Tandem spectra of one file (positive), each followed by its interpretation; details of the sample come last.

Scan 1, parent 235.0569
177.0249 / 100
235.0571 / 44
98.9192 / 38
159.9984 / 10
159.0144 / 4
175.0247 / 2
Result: No confident match or formula. tR 0.6 min.

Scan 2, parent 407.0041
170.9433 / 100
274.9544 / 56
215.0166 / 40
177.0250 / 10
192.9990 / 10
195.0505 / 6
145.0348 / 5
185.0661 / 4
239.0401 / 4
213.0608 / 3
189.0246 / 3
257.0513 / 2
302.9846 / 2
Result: Unknown. tR 0.7 min.

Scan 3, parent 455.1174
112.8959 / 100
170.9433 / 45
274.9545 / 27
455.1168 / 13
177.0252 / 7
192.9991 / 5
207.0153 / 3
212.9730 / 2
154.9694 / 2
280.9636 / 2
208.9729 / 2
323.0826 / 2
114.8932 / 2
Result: Not annotated. tR 0.6 min.

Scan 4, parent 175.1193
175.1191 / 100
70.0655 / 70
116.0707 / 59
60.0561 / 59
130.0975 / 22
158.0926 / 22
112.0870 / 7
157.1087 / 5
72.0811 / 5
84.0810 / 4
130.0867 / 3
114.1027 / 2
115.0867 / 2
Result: Putatively Arginine (C6H14N4O2, [M+H]+): N=C(N)NCCCC(N)C(=O)O. Belongs to Organic acids and derivatives / Carboxylic acids and derivatives. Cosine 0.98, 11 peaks. tR 0.6 min.
Peak formulas, by exact mass: 70.0655 C4H8N+; 72.0811 C4H10N+; 112.0870 C5H10N3+ loss of CH5NO2; 114.1027 C5H12N3+ loss of CH3NO2; 115.0867 C5H11N2O+ loss of CH4N2O; 116.0707 C5H10NO2+ (*CCCC(N)C(=O)O); 130.0975 C5H12N3O+ loss of CH3NO; 157.1087 C6H13N4O+ loss of H2O; 158.0926 C6H12N3O2+ loss of NH3; 175.1191 C6H15N4O2+ precursor

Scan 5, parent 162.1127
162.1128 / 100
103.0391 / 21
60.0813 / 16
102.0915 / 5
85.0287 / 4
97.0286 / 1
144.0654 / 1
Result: Composition C7H16NO3+; not identified further. Estimated probability 1.00. tR 0.6 min.
Peak formulas, by exact mass: 60.0813 C3H10N+; 85.0287 C4H5O2+ loss of C3H11NO; 102.0915 C5H12NO+ loss of C2H4O2; 103.0391 C4H7O3+ loss of C3H9N; 162.1128 C7H16NO3+ precursor

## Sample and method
MS platform: Q Exactive
Run details: extract: methanol-water 1:1; material: Fries; method: reverse phase C18, positive ESI, Q Exactive
Dataset: Burger ingredients common human diet
